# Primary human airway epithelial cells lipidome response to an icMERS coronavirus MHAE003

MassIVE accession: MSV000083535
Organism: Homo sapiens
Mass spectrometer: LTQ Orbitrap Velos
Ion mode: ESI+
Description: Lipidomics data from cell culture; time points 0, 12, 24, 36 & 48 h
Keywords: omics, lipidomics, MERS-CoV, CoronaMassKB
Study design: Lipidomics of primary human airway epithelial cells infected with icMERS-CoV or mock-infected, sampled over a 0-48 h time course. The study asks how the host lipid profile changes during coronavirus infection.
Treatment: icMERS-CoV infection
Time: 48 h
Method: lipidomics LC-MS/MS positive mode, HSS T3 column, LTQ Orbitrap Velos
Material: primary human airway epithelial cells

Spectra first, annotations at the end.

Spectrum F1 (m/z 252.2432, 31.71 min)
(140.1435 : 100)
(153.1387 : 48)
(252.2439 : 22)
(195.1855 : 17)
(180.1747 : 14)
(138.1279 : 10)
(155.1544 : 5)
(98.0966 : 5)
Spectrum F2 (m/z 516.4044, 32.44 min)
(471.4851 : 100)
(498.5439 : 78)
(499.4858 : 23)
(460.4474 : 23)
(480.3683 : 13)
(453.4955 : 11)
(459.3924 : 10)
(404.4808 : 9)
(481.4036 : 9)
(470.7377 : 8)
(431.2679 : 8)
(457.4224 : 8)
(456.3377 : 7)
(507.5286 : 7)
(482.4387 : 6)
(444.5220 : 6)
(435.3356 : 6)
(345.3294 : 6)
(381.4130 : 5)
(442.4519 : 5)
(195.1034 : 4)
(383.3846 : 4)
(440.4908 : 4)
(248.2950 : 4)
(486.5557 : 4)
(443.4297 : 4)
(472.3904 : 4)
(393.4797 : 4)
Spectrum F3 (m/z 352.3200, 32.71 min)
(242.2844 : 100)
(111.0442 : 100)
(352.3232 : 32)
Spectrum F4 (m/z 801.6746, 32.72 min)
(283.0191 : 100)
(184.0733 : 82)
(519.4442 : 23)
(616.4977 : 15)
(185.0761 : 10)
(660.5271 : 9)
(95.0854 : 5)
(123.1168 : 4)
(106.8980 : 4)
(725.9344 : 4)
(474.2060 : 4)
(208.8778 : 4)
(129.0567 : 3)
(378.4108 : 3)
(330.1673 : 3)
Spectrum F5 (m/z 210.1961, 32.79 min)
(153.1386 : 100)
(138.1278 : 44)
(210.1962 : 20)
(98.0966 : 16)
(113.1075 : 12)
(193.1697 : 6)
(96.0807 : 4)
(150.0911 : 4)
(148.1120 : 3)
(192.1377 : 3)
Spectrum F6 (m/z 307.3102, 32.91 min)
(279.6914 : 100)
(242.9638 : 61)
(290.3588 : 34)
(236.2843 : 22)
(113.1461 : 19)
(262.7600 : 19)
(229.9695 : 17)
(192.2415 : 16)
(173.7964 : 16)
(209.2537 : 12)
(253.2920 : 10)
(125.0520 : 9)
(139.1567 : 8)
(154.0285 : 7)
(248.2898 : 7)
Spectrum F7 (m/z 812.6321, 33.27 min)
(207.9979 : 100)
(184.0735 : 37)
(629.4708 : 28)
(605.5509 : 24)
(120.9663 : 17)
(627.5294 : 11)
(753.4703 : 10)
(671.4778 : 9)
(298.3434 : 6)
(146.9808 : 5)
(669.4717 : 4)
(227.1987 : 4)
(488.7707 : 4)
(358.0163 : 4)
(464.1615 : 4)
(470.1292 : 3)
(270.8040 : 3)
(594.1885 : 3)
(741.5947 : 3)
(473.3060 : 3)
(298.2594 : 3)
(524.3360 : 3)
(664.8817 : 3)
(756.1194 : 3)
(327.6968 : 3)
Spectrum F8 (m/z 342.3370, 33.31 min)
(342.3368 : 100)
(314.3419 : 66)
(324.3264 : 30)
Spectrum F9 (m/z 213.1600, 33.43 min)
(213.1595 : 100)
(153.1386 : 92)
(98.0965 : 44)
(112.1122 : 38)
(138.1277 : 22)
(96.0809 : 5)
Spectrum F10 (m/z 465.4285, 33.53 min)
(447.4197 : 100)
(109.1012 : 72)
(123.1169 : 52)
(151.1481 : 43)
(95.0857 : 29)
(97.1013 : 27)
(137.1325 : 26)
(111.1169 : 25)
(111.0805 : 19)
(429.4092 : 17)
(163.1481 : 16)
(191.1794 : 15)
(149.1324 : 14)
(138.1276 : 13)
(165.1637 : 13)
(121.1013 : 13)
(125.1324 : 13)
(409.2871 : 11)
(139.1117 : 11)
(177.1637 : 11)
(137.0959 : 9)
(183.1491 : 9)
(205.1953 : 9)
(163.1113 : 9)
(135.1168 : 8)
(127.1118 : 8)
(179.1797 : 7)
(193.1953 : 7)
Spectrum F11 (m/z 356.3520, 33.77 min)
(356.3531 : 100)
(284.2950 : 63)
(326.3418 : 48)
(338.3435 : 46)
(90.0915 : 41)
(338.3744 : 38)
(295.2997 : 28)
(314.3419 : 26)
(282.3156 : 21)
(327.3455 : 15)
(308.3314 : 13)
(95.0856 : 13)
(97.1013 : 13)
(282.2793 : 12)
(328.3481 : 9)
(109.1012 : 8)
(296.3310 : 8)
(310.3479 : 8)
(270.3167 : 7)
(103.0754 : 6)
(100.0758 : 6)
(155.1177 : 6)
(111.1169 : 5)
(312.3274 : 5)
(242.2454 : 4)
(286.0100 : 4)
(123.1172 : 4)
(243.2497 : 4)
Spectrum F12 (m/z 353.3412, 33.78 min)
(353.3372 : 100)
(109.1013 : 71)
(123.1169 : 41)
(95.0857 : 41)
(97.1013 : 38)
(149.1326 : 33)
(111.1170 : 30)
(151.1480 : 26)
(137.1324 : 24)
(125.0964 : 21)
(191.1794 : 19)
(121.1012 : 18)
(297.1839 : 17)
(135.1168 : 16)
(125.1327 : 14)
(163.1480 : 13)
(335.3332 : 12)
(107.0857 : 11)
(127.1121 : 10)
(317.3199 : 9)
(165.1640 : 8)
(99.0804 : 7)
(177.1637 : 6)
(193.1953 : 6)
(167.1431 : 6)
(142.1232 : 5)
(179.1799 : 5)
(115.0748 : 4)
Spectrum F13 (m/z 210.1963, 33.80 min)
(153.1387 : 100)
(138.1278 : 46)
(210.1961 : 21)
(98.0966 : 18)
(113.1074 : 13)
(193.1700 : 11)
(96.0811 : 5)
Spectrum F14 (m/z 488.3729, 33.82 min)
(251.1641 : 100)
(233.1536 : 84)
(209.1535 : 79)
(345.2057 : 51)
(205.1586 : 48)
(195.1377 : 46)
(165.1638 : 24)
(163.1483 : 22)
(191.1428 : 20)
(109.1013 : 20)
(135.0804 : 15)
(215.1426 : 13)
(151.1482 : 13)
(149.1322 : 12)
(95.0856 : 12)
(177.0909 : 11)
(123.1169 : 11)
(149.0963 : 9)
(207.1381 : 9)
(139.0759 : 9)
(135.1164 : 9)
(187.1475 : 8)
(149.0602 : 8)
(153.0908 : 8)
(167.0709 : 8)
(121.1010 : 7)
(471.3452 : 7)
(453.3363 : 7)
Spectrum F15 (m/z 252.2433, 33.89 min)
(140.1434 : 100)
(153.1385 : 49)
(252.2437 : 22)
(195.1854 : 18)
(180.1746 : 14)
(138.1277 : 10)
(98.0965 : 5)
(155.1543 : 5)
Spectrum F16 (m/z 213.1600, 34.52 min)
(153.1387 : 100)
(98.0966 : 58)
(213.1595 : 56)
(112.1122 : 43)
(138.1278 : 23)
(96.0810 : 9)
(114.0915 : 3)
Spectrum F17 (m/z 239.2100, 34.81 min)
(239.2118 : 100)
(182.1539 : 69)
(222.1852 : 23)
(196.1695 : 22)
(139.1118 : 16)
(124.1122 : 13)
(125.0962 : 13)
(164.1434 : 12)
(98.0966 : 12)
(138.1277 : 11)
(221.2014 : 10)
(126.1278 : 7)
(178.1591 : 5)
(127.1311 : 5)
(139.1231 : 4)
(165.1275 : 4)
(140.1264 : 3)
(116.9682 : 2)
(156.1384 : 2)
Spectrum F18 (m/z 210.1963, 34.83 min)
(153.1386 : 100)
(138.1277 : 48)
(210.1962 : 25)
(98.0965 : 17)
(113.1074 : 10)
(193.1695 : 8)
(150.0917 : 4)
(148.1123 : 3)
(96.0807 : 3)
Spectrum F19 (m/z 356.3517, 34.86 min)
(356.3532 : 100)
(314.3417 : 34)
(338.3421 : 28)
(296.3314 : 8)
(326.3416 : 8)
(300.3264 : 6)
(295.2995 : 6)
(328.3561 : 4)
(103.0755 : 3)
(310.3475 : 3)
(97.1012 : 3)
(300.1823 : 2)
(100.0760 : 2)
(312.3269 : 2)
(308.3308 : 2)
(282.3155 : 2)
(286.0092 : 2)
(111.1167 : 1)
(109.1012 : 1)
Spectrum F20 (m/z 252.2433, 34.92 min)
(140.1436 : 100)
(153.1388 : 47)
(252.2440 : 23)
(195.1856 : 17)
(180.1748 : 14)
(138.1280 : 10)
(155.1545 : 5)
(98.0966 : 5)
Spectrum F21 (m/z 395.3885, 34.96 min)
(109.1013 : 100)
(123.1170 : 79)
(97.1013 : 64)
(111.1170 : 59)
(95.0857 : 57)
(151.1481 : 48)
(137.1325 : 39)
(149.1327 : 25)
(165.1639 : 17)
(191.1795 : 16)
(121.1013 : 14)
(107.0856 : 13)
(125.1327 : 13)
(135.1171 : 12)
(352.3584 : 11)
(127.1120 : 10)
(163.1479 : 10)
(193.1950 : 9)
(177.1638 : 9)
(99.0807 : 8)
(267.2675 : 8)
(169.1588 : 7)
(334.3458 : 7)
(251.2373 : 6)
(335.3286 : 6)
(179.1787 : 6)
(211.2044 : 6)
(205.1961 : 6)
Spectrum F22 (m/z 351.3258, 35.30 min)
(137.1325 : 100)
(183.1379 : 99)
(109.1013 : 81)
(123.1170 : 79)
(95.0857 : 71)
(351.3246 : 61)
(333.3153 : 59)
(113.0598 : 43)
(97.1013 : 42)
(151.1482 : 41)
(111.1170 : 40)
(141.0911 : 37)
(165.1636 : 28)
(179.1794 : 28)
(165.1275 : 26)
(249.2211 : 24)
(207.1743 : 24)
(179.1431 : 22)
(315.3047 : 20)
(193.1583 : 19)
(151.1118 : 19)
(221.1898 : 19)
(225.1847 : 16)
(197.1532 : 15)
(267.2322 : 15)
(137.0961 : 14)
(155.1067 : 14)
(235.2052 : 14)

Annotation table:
F1 (252.2432): C15H30N3+; most likely C15H29N3 as [M+H]+. No structure assigned.
Peak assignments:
252.2439 C15H30N3+ precursor
195.1855 C12H23N2+
180.1747 C12H22N+
155.1544 C9H19N2+
153.1387 C9H17N2+
140.1435 C9H18N+
138.1279 C9H16N+
98.0966 C6H12N+
F2 (516.4044): No confident match or formula.
F3 (352.3200): Composition C22H42NO2+; not identified further.
Peak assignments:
352.3232 C22H42NO2+ precursor
242.2844 C16H36N+
111.0442 C6H7O2+
F4 (801.6746): Unknown.
F5 (210.1961): C12H24N3+; most likely C12H23N3 as [M+H]+. No structure assigned.
Peak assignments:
210.1962 C12H24N3+ precursor
193.1697 C12H21N2+
153.1386 C9H17N2+
138.1278 C9H16N+
113.1075 C6H13N2+
98.0966 C6H12N+
F6 (307.3102): Unassigned.
F7 (812.6321): Unknown.
F8 (342.3370): C21H44NO2+; most likely C21H43NO2 as [M+H]+. No structure assigned.
Peak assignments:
342.3368 C21H44NO2+ precursor
324.3264 C21H42NO+
314.3419 C20H44NO+
F9 (213.1600): C11H21N2O2+; most likely C11H20N2O2 as [M+H]+. No structure assigned.
Peak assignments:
213.1595 C11H21N2O2+ precursor
153.1386 C9H17N2+
138.1277 C9H16N+
112.1122 C7H14N+
98.0965 C6H12N+
96.0809 C6H10N+
F10 (465.4285): Composition C30H57O3+; not identified further.
Peak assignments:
447.4197 C30H55O2+
429.4092 C30H53O+
205.1953 C15H25+
193.1953 C14H25+
191.1794 C14H23+
179.1797 C13H23+
177.1637 C13H21+
165.1637 C12H21+
163.1481 C12H19+
163.1113 C11H15O+
151.1481 C11H19+
149.1324 C11H17+
139.1117 C9H15O+
137.1325 C10H17+
137.0959 C9H13O+
135.1168 C10H15+
127.1118 C8H15O+
125.1324 C9H17+
123.1169 C9H15+
121.1013 C9H13+
111.1169 C8H15+
111.0805 C7H11O+
109.1012 C8H13+
97.1013 C7H13+
95.0857 C7H11+
F11 (356.3520): Ion formula probably C22H46NO2+.
Peak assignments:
356.3531 C22H46NO2+ precursor
338.3435 C22H44NO+
326.3418 C21H44NO+
314.3419 C20H44NO+
312.3274 C20H42NO+
310.3479 C21H44N+
308.3314 C21H42N+
296.3310 C20H42N+
295.2997 C20H39O+
284.2950 C18H38NO+
282.3156 C19H40N+
282.2793 C18H36NO+
270.3167 C18H40N+
123.1172 C9H15+
111.1169 C8H15+
109.1012 C8H13+
103.0754 C5H11O2+
100.0758 C5H10NO+
97.1013 C7H13+
95.0856 C7H11+
90.0915 C4H12NO+
F12 (353.3412): C23H45O2+; most likely C23H44O2 as [M+H]+. No structure assigned.
Peak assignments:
335.3332 C23H43O+
317.3199 C23H41+
193.1953 C14H25+
191.1794 C14H23+
179.1799 C13H23+
177.1637 C13H21+
167.1431 C11H19O+
165.1640 C12H21+
163.1480 C12H19+
151.1480 C11H19+
149.1326 C11H17+
137.1324 C10H17+
135.1168 C10H15+
127.1121 C8H15O+
125.1327 C9H17+
125.0964 C8H13O+
123.1169 C9H15+
121.1012 C9H13+
115.0748 C6H11O2+
111.1170 C8H15+
109.1013 C8H13+
107.0857 C8H11+
99.0804 C6H11O+
97.1013 C7H13+
95.0857 C7H11+
F13 (210.1963): C12H24N3+; most likely C12H23N3 as [M+H]+. No structure assigned.
Peak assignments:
210.1961 C12H24N3+ precursor
193.1700 C12H21N2+
153.1387 C9H17N2+
138.1278 C9H16N+
113.1074 C6H13N2+
98.0966 C6H12N+
96.0811 C6H10N+
F14 (488.3729): Composition C30H50NO4+; not identified further.
Peak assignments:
471.3452 C30H47O4+
453.3363 C30H45O3+
345.2057 C21H29O4+
251.1641 C15H23O3+
233.1536 C15H21O2+
215.1426 C15H19O+
209.1535 C13H21O2+
207.1381 C13H19O2+
205.1586 C14H21O+
195.1377 C12H19O2+
191.1428 C13H19O+
187.1475 C14H19+
177.0909 C11H13O2+
167.0709 C9H11O3+
165.1638 C12H21+
163.1483 C12H19+
153.0908 C9H13O2+
151.1482 C11H19+
149.1322 C11H17+
149.0963 C10H13O+
149.0602 C9H9O2+
139.0759 C8H11O2+
135.1164 C10H15+
135.0804 C9H11O+
123.1169 C9H15+
121.1010 C9H13+
109.1013 C8H13+
95.0856 C7H11+
F15 (252.2433): C15H30N3+; most likely C15H29N3 as [M+H]+. No structure assigned.
Peak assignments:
252.2437 C15H30N3+ precursor
195.1854 C12H23N2+
180.1746 C12H22N+
155.1543 C9H19N2+
153.1385 C9H17N2+
140.1434 C9H18N+
138.1277 C9H16N+
98.0965 C6H12N+
F16 (213.1600): C11H21N2O2+; most likely C11H20N2O2 as [M+H]+. No structure assigned.
Peak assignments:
213.1595 C11H21N2O2+ precursor
153.1387 C9H17N2+
138.1278 C9H16N+
112.1122 C7H14N+
98.0966 C6H12N+
96.0810 C6H10N+
F17 (239.2100): Composition C14H27N2O+; not identified further.
Peak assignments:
239.2118 C14H27N2O+ precursor
222.1852 C14H24NO+
221.2014 C14H25N2+
196.1695 C12H22NO+
182.1539 C11H20NO+
178.1591 C12H20N+
165.1275 C11H17O+
164.1434 C11H18N+
139.1231 C8H15N2+
139.1118 C9H15O+
138.1277 C9H16N+
126.1278 C8H16N+
125.0962 C8H13O+
124.1122 C8H14N+
98.0966 C6H12N+
F18 (210.1963): C12H24N3+; most likely C12H23N3 as [M+H]+. No structure assigned.
Peak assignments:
210.1962 C12H24N3+ precursor
193.1695 C12H21N2+
153.1386 C9H17N2+
138.1277 C9H16N+
113.1074 C6H13N2+
98.0965 C6H12N+
F19 (356.3517): C22H46NO2+; most likely C22H45NO2 as [M+H]+. No structure assigned.
Peak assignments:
356.3532 C22H46NO2+ precursor
338.3421 C22H44NO+
328.3561 C21H46NO+
326.3416 C21H44NO+
314.3417 C20H44NO+
312.3269 C20H42NO+
310.3475 C21H44N+
308.3308 C21H42N+
300.3264 C19H42NO+
296.3314 C20H42N+
295.2995 C20H39O+
282.3155 C19H40N+
103.0755 C5H11O2+
100.0760 C5H10NO+
97.1012 C7H13+
F20 (252.2433): C15H30N3+; most likely C15H29N3 as [M+H]+. No structure assigned.
Peak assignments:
252.2440 C15H30N3+ precursor
195.1856 C12H23N2+
180.1748 C12H22N+
155.1545 C9H19N2+
153.1388 C9H17N2+
140.1436 C9H18N+
138.1280 C9H16N+
98.0966 C6H12N+
F21 (395.3885): C26H51O2+; most likely C26H50O2 as [M+H]+. No structure assigned.
Peak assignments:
335.3286 C23H43O+
267.2675 C18H35O+
251.2373 C17H31O+
211.2044 C14H27O+
205.1961 C15H25+
193.1950 C14H25+
191.1795 C14H23+
179.1787 C13H23+
177.1638 C13H21+
169.1588 C11H21O+
165.1639 C12H21+
163.1479 C12H19+
151.1481 C11H19+
149.1327 C11H17+
137.1325 C10H17+
135.1171 C10H15+
127.1120 C8H15O+
125.1327 C9H17+
123.1170 C9H15+
121.1013 C9H13+
111.1170 C8H15+
109.1013 C8H13+
107.0856 C8H11+
99.0807 C6H11O+
97.1013 C7H13+
95.0857 C7H11+
F22 (351.3258): Composition C23H43O2+; not identified further.
Peak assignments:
351.3246 C23H43O2+ precursor
333.3153 C23H41O+
315.3047 C23H39+
267.2322 C17H31O2+
249.2211 C17H29O+
235.2052 C16H27O+
225.1847 C14H25O2+
221.1898 C15H25O+
207.1743 C14H23O+
197.1532 C12H21O2+
193.1583 C13H21O+
183.1379 C11H19O2+
179.1794 C13H23+
179.1431 C12H19O+
165.1636 C12H21+
165.1275 C11H17O+
155.1067 C9H15O2+
151.1482 C11H19+
151.1118 C10H15O+
141.0911 C8H13O2+
137.1325 C10H17+
137.0961 C9H13O+
123.1170 C9H15+
113.0598 C6H9O2+
111.1170 C8H15+
109.1013 C8H13+
97.1013 C7H13+
95.0857 C7H11+
